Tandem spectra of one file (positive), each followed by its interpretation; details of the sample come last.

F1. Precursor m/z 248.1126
86.0963 (I=100)(C5H12N+) 202.1071 (I=51)(C9H16NO4+) 132.1017 (I=20)(C6H14NO2+) 156.1015 (I=12) 89.0232 (I=11)(C3H5O3+) 208.0940 (I=10) 116.0341 (I=6)(C4H6NO3+) 71.0127 (I=5)(C3H3O2+) 88.0391 (I=5)(C3H6NO2+) 203.1099 (I=4)
Call: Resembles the [M+H]+ spectrum of 2-(3-carboxypropanoylamino)-3-methylpentanoic acid (CCC(C)C(NC(=O)CCC(=O)O)C(=O)O, m/z 232.1179); the precursor differs by +O. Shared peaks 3, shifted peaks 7. So [M+H]+ of C10H17NO6. The scaffold is a hypothesis. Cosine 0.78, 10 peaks. tR 113 s.

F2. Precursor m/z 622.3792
168.1014 (I=100)(C9H14NO2+) 267.1339 (I=95)(C13H19N2O4+) 194.1171 (I=81)(C11H16NO2+) 155.0813 (I=66)(C7H11N2O2+) 495.2762 (I=60) 467.2813 (I=59) 58.0653 (I=52)(C3H8N+) 622.3790 (I=51)(precursor) 381.2017 (I=39)(C19H29N2O6+) 70.0651 (I=38)(C4H8N+) 450.2570 (I=37) 157.0968 (I=36)(C7H13N2O2+) 100.1119 (I=34)(C6H14N+) 114.0547 (I=28)(C5H8NO2+) 478.2515 (I=26) 563.3416 (I=24)(C29H47N4O7+) 269.1492 (I=21)(C13H21N2O4+) 196.0966 (I=20)(C10H14NO3+) 197.1281 (I=18)(C10H17N2O2+) 453.3061 (I=18)(C23H41N4O5+) 382.2321 (I=17)(C19H32N3O5+) 171.0766 (I=16)(C7H11N2O3+) 212.1283 (I=15)(C11H18NO3+) 127.0860 (I=14)(C6H11N2O+) 481.3030 (I=14) 279.2075 (I=14) 338.2060 (I=14)(C17H28N3O4+) 468.2874 (I=13) 166.1226 (I=13)(C10H16NO+) 227.1382 (I=12)(C11H19N2O3+) 368.2538 (I=7)(C19H34N3O4+) 283.1659 (I=7) 293.1847 (I=7)(C16H25N2O3+) 451.2911 (I=7)(C23H39N4O5+) 410.2283 (I=7)(C20H32N3O6+) 184.1332 (I=7)(C10H18NO2+)
Call: Ion C31H52N5O8+, likely [M+H]+ of C31H51N5O8; structure open. tR 11 s.

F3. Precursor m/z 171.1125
129.1020 (I=100)(C6H13N2O+) 148.9767 (I=22) 89.0708 (I=17)(C3H9N2O+) 139.0725 (I=15) 84.0807 (I=14)(C5H10N+) 72.0443 (I=9)(C3H6NO+) 171.1128 (I=8)(precursor) 130.9662 (I=7) 153.1020 (I=6)(C8H13N2O+) 125.9608 (I=4) 130.1057 (I=4) 148.0181 (I=4)
Call: Composition C8H15N2O2+; not identified further. tR 33 s.

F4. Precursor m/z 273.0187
273.0192 (I=100)(precursor) 118.0650 (I=61)(C8H8N+) 163.0863 (I=58)(C9H11N2O+) 146.0598 (I=49)(C9H8NO+) 219.0317 (I=43)(C11H8ClN2O+) 255.0083 (I=32)(C11H9Cl2N2O+) 162.0785 (I=29)(C9H10N2O+•) 158.0598 (I=16)(C10H8NO+) 119.0490 (I=15)(C8H7O+) 173.0707 (I=13)(C10H9N2O+) 155.0600 (I=10)(C10H7N2+) 82.9448 (I=7)(CHCl2+) 191.0369 (I=7)(C10H8ClN2+) 145.0756 (I=7)(C9H9N2+) 130.0648 (I=6)(C9H8N+) 164.0702 (I=6)(C9H10NO2+) 220.0377 (I=6) 194.0365 (I=5)(C10H9ClNO+) 245.0238 (I=4)(C10H11Cl2N2O+) 192.0211 (I=4)(C10H7ClNO+) 227.9976 (I=4)(C10H8Cl2NO+) 72.0807 (I=3) 208.0165 (I=3)(C10H7ClNO2+) 161.0702 (I=3)(C9H9N2O+) 91.0541 (I=3)(C7H7+) 237.0433 (I=3) 183.0555 (I=3) 190.0740 (I=3) 119.0683 (I=2) 227.0143 (I=2)(C10H9Cl2N2+)
Call: Composition C11H11Cl2N2O2+; not identified further. tR 63 s.

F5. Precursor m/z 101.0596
55.0545 (I=100)(C4H7+) 83.0490 (I=52)(C5H7O+) 101.0596 (I=32)(precursor) 59.0493 (I=29)(C3H7O+) 57.0701 (I=15)(C4H9+) 56.0497 (I=13) 59.0606 (I=12) 55.0181 (I=6)(C3H3O+) 85.0283 (I=5)(C4H5O2+) 83.0126 (I=4) 60.0445 (I=4) 84.0806 (I=4)
Call: Composition C5H9O2+; not identified further. Likely class: Lactones. tR 10 s.

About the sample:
Species: Alternaria
MS platform: Q Exactive
This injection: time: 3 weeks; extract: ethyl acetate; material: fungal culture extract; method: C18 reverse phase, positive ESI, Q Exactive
Data set: Chemical and Genetic Fungal Diversity
